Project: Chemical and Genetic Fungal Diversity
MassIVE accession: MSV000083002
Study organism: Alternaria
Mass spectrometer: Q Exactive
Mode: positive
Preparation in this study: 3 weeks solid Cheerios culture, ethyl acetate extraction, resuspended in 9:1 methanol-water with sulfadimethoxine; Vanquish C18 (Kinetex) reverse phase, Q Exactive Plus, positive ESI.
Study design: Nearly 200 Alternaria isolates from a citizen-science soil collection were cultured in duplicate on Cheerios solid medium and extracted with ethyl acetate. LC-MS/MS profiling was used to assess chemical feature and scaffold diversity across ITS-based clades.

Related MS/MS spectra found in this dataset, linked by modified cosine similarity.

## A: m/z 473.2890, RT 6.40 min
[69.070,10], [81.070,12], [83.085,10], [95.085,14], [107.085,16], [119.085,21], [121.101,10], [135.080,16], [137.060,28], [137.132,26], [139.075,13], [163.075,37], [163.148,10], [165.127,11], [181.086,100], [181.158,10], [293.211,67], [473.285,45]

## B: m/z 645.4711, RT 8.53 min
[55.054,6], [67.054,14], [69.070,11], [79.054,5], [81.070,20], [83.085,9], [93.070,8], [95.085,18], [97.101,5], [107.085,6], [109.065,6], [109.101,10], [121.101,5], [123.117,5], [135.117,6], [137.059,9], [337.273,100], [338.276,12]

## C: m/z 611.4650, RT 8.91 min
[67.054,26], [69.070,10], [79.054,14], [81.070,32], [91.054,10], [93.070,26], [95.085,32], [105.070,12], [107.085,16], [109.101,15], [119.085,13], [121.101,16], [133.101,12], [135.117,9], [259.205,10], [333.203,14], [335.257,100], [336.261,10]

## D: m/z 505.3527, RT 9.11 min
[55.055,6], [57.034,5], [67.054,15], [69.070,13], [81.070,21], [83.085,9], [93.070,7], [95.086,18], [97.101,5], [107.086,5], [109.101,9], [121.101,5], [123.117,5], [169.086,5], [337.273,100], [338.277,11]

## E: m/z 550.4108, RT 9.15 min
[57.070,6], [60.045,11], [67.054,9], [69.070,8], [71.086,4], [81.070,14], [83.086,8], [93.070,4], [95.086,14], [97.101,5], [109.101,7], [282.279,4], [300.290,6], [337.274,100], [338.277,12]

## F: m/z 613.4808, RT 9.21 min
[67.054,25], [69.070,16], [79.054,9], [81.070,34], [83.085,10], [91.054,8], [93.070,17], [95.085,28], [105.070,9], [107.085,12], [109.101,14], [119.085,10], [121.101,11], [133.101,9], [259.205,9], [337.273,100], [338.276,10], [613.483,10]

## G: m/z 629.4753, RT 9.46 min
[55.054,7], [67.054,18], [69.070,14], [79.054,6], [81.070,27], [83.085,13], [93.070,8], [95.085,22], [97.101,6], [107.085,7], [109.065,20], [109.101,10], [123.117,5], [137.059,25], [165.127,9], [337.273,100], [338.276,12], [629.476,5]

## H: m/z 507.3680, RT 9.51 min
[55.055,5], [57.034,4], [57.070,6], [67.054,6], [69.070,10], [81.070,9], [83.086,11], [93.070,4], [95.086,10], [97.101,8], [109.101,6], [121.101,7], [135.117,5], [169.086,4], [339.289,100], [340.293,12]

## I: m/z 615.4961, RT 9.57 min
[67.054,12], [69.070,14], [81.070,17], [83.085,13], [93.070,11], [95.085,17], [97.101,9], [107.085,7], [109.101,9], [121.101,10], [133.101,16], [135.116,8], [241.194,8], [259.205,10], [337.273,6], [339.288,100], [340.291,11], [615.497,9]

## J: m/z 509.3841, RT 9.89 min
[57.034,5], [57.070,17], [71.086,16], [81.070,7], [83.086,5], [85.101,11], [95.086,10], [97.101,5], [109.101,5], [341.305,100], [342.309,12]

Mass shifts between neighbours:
C to F: +2.016, +H2
F to I: +2.015, +H2
F to B: +31.990, +O2
F to G: +15.995, +O
D to B: +140.118, +C9H16O
A to G: +156.186, +C11H24
D to E: +45.058, +C2H7N
D to H: +2.015, +H2
D to J: +4.031, +H4

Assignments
F: C39H65O5+; most likely C39H64O5 as [M+H]+. No structure assigned.
C: Fragments: 335.257 C21H35O3+, 95.085 C7H11+, 81.070 C6H9+. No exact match. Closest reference: DG 36:6 ([M+H]+ 613.4827), shifted by -2.0157 (-H2). 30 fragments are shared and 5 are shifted. Likely C39H62O5, observed as [M+H]+. Treat the relationship as a lead only.
I: Composition C39H67O5+; not identified further.
B: Peaks explained: 337.273 C21H37O3+, 81.070 C6H9+. Tentative composition C39H65O7+. Confidence 0.63.
G: Tentative composition C39H65O6+. Another ion of the same compound would help confirm this. Confidence 0.58.
D: Fragments: 337.273 C21H37O3+, 95.086 C7H11+, 81.070 C6H9+, 67.054 C5H7+. Tentative composition C30H49O6+. Confidence 0.63.
A: Fragments: 293.211 C18H29O3+, 181.086 C10H13O3+, 163.075 C10H11O2+, 137.132 C10H17+, 137.060 C8H9O2+, 119.085 C9H11+. Tentative composition C28H41O6+. Confidence 0.88.
E: Precursor ion composition C32H56NO6+; no structure assigned.
H: Tentative composition C30H51O6+.
J: Tentative composition C30H53O6+.
